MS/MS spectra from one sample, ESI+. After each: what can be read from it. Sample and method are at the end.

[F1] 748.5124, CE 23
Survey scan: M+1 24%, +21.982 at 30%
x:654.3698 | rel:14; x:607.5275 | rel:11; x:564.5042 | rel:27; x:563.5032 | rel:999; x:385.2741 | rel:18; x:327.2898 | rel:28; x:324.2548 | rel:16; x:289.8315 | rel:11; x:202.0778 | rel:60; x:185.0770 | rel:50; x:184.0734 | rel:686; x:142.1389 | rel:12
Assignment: phosphatidylserine; PS 33:1; C39H74NO10P; [M+H]+. Observed at 396 s.
Peak formulas, by exact mass: 563.5032 C36H67O4+

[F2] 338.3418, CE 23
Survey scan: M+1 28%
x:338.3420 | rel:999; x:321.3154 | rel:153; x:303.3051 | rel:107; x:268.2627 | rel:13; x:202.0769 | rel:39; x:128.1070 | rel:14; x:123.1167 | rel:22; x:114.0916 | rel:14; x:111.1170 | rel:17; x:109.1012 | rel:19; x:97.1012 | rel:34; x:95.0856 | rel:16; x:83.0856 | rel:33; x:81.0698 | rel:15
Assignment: Composition C22H44NO+; not identified further. Likely class: Fatty Acyls. (p = 1.00). Observed at 396 s.
Peak formulas, by exact mass: 338.3420 C22H44NO+ (precursor) | 321.3154 C22H41O+ loss of NH3 | 303.3051 C22H39+ loss of H2O + NH3 | 268.2627 C17H34NO+ loss of C5H10 | 128.1070 C7H14NO+ | 123.1167 C9H15+ | 114.0916 C6H12NO+ | 111.1170 C8H15+ | 109.1012 C8H13+ | 97.1012 C7H13+ | 95.0856 C7H11+ | 83.0856 C6H11+ | 81.0698 C6H9+

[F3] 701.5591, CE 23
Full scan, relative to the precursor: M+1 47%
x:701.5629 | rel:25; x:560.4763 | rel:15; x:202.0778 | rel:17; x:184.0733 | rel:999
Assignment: Lipid SM 34:2;O2 (C39H77N2O6P, [M+H]+); chains and positions are not fixed. (p = 0.92). Observed at 397 s.
Peak formulas, by exact mass: 701.5629 C39H78N2O6P+ (precursor) | 184.0733 C5H15NO4P+

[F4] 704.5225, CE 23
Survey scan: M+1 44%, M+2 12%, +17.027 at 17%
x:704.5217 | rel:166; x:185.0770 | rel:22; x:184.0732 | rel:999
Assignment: Lipid PC 30:1 (C38H74NO8P, [M+H]+); chains and positions are not fixed. (p = 0.98). Observed at 402 s.
Peak formulas, by exact mass: 704.5217 C38H75NO8P+ (precursor) | 184.0732 C5H15NO4P+

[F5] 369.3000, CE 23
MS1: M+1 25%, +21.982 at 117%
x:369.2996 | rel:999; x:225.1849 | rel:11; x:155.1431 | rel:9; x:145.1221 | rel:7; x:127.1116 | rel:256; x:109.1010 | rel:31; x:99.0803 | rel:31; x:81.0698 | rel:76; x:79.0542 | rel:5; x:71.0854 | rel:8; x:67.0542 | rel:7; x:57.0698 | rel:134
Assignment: Composition C22H41O4+; not identified further. Likely class: Fatty Acyls. (p = 1.00). Observed at 404 s.
Peak formulas, by exact mass: 369.2996 C22H41O4+ (precursor) | 225.1849 C14H25O2+ | 127.1116 C8H15O+ | 109.1010 C8H13+ | 99.0803 C6H11O+ | 81.0698 C6H9+ | 57.0698 C4H9+

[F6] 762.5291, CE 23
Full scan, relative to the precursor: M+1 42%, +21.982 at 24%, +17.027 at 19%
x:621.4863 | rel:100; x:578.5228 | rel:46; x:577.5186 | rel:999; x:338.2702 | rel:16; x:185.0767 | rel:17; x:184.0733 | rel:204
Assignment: PS 34:1, C40H76NO10P, [M+H]+; phosphatidylserine by its class-specific fragments. Observed at 406 s.
Peak formulas, by exact mass: 621.4863 C34H70O7P+ | 577.5186 C37H69O4+

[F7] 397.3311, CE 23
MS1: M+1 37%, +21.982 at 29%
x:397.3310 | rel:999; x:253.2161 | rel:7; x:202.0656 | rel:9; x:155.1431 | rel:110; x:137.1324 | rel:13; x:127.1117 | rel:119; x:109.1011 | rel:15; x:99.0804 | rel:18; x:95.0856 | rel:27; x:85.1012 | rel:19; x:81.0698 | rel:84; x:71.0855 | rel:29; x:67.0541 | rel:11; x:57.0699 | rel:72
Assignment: Composition C24H45O4+; not identified further. Likely class: Fatty Acyls. May be an in-source fragment. (p = 0.99). Observed at 406 s.
Peak formulas, by exact mass: 397.3310 C24H45O4+ (precursor) | 253.2161 C16H29O2+ | 155.1431 C10H19O+ | 137.1324 C10H17+ | 127.1117 C8H15O+ | 109.1011 C8H13+ | 99.0804 C6H11O+ | 95.0856 C7H11+ | 85.1012 C6H13+ | 81.0698 C6H9+ | 71.0855 C5H11+ | 67.0541 C5H7+ | 57.0699 C4H9+

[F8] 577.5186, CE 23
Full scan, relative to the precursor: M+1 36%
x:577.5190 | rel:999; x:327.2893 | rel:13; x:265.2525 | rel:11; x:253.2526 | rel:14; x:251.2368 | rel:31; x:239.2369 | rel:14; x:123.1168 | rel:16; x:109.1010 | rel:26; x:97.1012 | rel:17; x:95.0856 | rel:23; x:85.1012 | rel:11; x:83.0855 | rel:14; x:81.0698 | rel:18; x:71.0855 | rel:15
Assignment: Composition C37H69O4+; not identified further. Likely class: Glycerolipids. (p = 1.00). Observed at 406 s.
Peak formulas, by exact mass: 577.5190 C37H69O4+ (precursor) | 327.2893 C20H39O3+ | 265.2525 C18H33O+ | 253.2526 C17H33O+ | 251.2368 C17H31O+ | 239.2369 C16H31O+ | 123.1168 C9H15+ | 109.1010 C8H13+ | 97.1012 C7H13+ | 95.0856 C7H11+ | 85.1012 C6H13+ | 83.0855 C6H11+ | 81.0698 C6H9+ | 71.0855 C5H11+

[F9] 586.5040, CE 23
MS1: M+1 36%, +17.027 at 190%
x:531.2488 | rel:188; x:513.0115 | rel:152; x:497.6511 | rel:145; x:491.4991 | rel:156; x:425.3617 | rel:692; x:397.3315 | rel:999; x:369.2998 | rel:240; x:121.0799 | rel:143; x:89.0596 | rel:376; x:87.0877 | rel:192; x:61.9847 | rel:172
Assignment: Likely formula C34H64O6 ([M+NH4]+, ion C34H68NO6+). Likely class: Glycerolipids. (p = 0.94). Observed at 407 s.
Peak formulas, by exact mass: 425.3617 C26H49O4+ | 397.3315 C24H45O4+ | 369.2998 C22H41O4+

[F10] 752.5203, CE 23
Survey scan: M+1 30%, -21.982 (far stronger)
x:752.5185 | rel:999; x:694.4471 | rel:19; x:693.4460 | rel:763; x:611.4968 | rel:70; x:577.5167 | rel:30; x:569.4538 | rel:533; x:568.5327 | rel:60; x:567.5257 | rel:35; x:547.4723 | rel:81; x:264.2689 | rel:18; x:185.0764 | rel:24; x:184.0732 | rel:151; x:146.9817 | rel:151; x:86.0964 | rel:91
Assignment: Composition C40H76NNaO8P+; not identified further. Likely class: Glycerophospholipids. (p = 0.98). Observed at 407 s.
Peak formulas, by exact mass: 752.5185 C40H76NNaO8P+ (precursor) | 693.4460 C37H67NaO8P+ loss of C3H9N | 547.4723 C35H63O4+ | 146.9817 C2H5NaO4P+ | 86.0964 C5H12N+

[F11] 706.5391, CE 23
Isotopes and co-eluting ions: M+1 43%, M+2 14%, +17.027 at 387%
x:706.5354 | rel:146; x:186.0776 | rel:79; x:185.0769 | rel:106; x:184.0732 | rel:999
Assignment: Likely formula C38H76NO8P ([M+H]+, ion C38H77NO8P+). Likely class: Glycerophospholipids. (p = 0.97). Observed at 410 s.
Peak formulas, by exact mass: 706.5354 C38H77NO8P+ (precursor) | 184.0732 C5H15NO4P+

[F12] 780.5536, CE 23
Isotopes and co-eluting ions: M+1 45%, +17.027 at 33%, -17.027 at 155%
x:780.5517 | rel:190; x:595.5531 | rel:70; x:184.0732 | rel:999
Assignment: Lipid PC 36:5 (C44H78NO8P, [M+H]+); chains and positions are not fixed. (p = 0.99). Observed at 410 s.
Peak formulas, by exact mass: 780.5517 C44H79NO8P+ (precursor) | 184.0732 C5H15NO4P+

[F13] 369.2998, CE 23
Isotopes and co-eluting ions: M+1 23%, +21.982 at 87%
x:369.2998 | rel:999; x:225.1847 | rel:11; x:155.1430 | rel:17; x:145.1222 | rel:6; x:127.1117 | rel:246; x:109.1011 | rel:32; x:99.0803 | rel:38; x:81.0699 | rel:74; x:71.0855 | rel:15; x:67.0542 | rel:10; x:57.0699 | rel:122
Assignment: Composition C22H41O4+; not identified further. Likely class: Fatty Acyls. (p = 1.00). Observed at 415 s.
Peak formulas, by exact mass: 369.2998 C22H41O4+ (precursor) | 225.1847 C14H25O2+ | 155.1430 C10H19O+ | 127.1117 C8H15O+ | 109.1011 C8H13+ | 99.0803 C6H11O+ | 81.0699 C6H9+ | 71.0855 C5H11+ | 67.0542 C5H7+ | 57.0699 C4H9+

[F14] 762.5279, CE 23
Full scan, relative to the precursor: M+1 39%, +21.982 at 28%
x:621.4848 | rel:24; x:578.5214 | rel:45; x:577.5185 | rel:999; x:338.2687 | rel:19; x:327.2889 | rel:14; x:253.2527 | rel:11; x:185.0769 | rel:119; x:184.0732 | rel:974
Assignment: Lipid: PS 34:1 (C40H76NO10P, [M+H]+). Sum composition; the individual chains are not resolved. Observed at 416 s.
Peak formulas, by exact mass: 577.5185 C37H69O4+

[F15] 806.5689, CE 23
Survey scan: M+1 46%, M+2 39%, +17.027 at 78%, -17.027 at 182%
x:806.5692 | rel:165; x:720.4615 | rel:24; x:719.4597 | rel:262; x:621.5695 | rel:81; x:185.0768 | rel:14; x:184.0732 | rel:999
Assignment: phosphatidylcholine; PC 38:6; C46H80NO8P; [M+H]+. Only the total of carbons and double bonds is known. Observed at 417 s.
Peak formulas, by exact mass: 806.5692 C46H81NO8P+ (precursor) | 184.0732 C5H15NO4P+

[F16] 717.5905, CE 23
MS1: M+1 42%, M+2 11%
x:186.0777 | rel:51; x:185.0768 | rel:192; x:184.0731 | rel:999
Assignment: Likely formula C40H81N2O6P ([M+H]+, ion C40H82N2O6P+). Likely class: Sphingolipids. (p = 0.99). Observed at 419 s.
Peak formulas, by exact mass: 184.0731 C5H15NO4P+

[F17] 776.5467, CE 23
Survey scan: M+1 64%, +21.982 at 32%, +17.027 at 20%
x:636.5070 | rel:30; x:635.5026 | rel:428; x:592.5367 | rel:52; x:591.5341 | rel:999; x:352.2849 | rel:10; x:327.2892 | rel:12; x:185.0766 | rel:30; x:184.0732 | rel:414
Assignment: Likely formula C41H78NO10P ([M+H]+, ion C41H79NO10P+). Likely class: Glycerophospholipids. (p = 0.99). Observed at 419 s.
Peak formulas, by exact mass: 635.5026 C35H72O7P+ | 591.5341 C38H71O4+ | 184.0732 C5H15NO4P+

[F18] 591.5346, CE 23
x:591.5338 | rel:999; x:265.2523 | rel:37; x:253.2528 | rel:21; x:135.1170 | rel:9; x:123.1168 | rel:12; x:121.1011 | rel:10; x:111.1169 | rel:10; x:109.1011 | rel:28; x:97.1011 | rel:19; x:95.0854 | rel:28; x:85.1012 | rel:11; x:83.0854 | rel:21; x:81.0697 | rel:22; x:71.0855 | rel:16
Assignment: Likely formula C38H72O5 ([M+H-H2O]+, ion C38H71O4+). Likely class: Glycerolipids. (p = 0.97). Observed at 420 s.
Peak formulas, by exact mass: 591.5338 C38H71O4+ (precursor) | 265.2523 C18H33O+ | 253.2528 C17H33O+ | 135.1170 C10H15+ | 123.1168 C9H15+ | 121.1011 C9H13+ | 111.1169 C8H15+ | 109.1011 C8H13+ | 97.1011 C7H13+ | 95.0854 C7H11+ | 85.1012 C6H13+ | 83.0854 C6H11+ | 81.0697 C6H9+ | 71.0855 C5H11+

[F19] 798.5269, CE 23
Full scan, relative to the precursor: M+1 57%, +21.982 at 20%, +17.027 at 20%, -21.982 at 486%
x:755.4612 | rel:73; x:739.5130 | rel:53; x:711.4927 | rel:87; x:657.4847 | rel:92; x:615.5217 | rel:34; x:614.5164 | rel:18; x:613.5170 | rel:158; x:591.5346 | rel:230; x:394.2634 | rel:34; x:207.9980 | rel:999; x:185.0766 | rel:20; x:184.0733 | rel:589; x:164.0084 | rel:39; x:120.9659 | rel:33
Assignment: Likely formula C41H78NO10P ([M+Na]+, ion C41H78NNaO10P+). Likely class: Glycerophospholipids. (p = 0.96). Observed at 423 s.
Peak formulas, by exact mass: 711.4927 C38H73NaO8P+ loss of C3H5NO2 | 657.4847 C37H70O7P+ | 613.5170 C38H70NaO4+ | 591.5346 C38H71O4+ | 207.9980 C3H8NNaO6P+

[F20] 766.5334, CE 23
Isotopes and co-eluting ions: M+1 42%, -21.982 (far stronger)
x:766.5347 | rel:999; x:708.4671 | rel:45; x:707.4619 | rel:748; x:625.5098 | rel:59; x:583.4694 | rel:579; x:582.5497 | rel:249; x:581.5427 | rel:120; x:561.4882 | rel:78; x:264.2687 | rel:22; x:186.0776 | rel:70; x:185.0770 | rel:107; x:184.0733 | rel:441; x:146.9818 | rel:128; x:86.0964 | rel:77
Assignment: Composition C41H78NNaO8P+; not identified further. Likely class: Glycerophospholipids. (p = 0.98). Observed at 423 s.
Peak formulas, by exact mass: 766.5347 C41H78NNaO8P+ (precursor) | 707.4619 C38H69NaO8P+ loss of C3H9N | 561.4882 C36H65O4+ | 146.9818 C2H5NaO4P+ | 86.0964 C5H12N+

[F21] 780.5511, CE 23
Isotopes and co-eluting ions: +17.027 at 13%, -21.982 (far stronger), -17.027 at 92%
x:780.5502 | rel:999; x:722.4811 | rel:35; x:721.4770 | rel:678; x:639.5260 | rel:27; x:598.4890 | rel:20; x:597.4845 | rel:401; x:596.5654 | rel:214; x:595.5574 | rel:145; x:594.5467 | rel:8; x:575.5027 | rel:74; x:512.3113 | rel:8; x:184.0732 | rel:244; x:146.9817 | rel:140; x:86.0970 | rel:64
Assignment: Likely formula C42H80NO8P ([M+Na]+, ion C42H80NNaO8P+). Likely class: Glycerophospholipids. (p = 0.93). Observed at 425 s.
Peak formulas, by exact mass: 780.5502 C42H80NNaO8P+ (precursor) | 721.4770 C39H71NaO8P+ loss of C3H9N | 575.5027 C37H67O4+ | 146.9817 C2H5NaO4P+ | 86.0970 C5H12N+

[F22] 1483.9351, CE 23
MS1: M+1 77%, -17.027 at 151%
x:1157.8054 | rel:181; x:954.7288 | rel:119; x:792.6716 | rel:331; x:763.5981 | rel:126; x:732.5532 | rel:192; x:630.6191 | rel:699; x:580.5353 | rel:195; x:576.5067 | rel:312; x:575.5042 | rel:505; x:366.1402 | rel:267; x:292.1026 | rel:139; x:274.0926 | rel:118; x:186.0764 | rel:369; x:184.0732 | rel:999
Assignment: No annotation. Observed at 425 s.

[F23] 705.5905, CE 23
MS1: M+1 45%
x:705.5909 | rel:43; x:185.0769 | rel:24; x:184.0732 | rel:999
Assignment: Composition C39H82N2O6P+; not identified further. Likely class: Sphingolipids. (p = 1.00). Observed at 427 s.
Peak formulas, by exact mass: 705.5909 C39H82N2O6P+ (precursor) | 184.0732 C5H15NO4P+

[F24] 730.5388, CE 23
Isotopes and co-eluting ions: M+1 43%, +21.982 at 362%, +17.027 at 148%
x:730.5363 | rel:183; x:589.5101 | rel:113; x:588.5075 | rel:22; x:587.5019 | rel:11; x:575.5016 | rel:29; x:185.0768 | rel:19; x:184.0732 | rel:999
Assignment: Fragments are those of a phosphatidylcholine. Mass fits PC 32:2, C40H76NO8P, as [M+H]+. Observed at 428 s.
Peak formulas, by exact mass: 730.5363 C40H77NO8P+ (precursor) | 184.0732 C5H15NO4P+

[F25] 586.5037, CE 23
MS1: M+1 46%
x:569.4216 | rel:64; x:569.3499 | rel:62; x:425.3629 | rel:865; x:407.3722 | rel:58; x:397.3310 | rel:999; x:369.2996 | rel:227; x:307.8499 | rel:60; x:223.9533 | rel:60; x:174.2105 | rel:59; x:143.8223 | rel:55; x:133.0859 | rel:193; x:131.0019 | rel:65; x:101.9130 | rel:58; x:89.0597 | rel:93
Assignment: Best ion formula, uncertain: C34H68NO6+. Observed at 428 s.
Peak formulas, by exact mass: 425.3629 C26H49O4+ | 397.3310 C24H45O4+ | 369.2996 C22H41O4+

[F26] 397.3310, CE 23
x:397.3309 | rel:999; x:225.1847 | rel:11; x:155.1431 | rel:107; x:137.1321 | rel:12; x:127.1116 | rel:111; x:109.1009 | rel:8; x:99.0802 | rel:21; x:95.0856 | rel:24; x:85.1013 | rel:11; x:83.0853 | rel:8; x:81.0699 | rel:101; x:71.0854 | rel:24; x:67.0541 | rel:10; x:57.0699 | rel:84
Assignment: Composition C24H45O4+; not identified further. Likely class: Fatty Acyls. (p = 0.99). Observed at 429 s.
Peak formulas, by exact mass: 397.3309 C24H45O4+ (precursor) | 225.1847 C14H25O2+ | 155.1431 C10H19O+ | 137.1321 C10H17+ | 127.1116 C8H15O+ | 109.1009 C8H13+ | 99.0802 C6H11O+ | 95.0856 C7H11+ | 85.1013 C6H13+ | 83.0853 C6H11+ | 81.0699 C6H9+ | 71.0854 C5H11+ | 67.0541 C5H7+ | 57.0699 C4H9+

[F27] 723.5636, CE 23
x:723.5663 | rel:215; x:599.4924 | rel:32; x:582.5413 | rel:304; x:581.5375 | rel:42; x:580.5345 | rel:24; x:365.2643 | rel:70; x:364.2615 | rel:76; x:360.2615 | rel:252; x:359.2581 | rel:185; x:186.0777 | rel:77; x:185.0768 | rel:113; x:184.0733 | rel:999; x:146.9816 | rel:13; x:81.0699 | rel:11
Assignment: Composition C38H80N2O8P+; not identified further. Another ion of the same compound would help confirm this. (p = 0.93). Observed at 429 s.
Peak formulas, by exact mass: 723.5663 C38H80N2O8P+ (precursor) | 364.2615 C18H39NO4P+ | 359.2581 C23H35O3+ | 184.0733 C5H15NO4P+

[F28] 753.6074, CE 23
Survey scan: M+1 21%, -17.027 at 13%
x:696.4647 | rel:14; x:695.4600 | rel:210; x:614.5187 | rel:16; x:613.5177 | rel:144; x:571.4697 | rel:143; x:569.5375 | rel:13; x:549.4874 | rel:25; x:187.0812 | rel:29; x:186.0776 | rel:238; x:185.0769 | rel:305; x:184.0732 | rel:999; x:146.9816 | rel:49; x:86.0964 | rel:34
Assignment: No confident match or formula. Observed at 433 s.

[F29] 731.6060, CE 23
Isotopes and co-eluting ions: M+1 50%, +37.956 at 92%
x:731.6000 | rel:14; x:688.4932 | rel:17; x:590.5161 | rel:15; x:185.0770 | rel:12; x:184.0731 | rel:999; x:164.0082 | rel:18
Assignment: [M+H]+ of SM 36:1;O2, C41H83N2O6P (rule-based lipid annotation). Sum composition; the individual chains are not resolved. Observed at 433 s.
Peak formulas, by exact mass: 731.6000 C41H84N2O6P+ (precursor) | 184.0731 C5H15NO4P+

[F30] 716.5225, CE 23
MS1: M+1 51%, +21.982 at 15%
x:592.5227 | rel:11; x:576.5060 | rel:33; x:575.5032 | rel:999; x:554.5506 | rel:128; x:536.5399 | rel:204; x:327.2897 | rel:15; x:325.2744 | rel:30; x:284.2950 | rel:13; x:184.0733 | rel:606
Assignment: Composition C39H75NO8P+; not identified further. Likely class: Glycerophospholipids. (p = 0.98). Observed at 435 s.
Peak formulas, by exact mass: 575.5032 C37H67O4+ | 554.5506 C35H72NO3+ | 536.5399 C35H70NO2+ | 184.0733 C5H15NO4P+

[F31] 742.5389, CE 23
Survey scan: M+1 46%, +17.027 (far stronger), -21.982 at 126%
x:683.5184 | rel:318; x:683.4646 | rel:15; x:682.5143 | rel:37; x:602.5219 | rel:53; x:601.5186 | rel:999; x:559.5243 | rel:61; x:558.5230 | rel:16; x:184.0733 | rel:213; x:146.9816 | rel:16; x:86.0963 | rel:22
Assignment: Composition C41H77NO8P+; not identified further. Likely class: Glycerophospholipids. (p = 0.99). Observed at 437 s.
Peak formulas, by exact mass: 601.5186 C39H69O4+ | 184.0733 C5H15NO4P+

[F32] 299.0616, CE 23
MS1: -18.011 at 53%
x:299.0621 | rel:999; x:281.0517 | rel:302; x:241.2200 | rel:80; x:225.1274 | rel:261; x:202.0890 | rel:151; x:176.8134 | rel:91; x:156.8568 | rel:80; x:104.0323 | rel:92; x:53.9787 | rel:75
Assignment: Unknown. Observed at 438 s.

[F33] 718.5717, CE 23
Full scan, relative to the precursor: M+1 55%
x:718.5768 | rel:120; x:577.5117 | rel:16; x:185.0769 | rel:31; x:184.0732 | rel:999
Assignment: Likely formula C40H80NO7P ([M+H]+, ion C40H81NO7P+). Likely class: Glycerophospholipids. (p = 0.99). Observed at 439 s.
Peak formulas, by exact mass: 718.5768 C40H81NO7P+ (precursor) | 184.0732 C5H15NO4P+

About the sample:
Organism or sample type: Homo sapiens
MS platform: Thermo Orbitrap Exploris 240
Sample: strain: HFF-hTERT fibroblasts; time: 72 hours post infection; material: cultured fibroblast cells; treatment: HCMV infection (TB40/E-GFP); chromatography: Reversed phase; Phenomenex Kinetex C18 (100 x 2.1mm,2.6um)
Data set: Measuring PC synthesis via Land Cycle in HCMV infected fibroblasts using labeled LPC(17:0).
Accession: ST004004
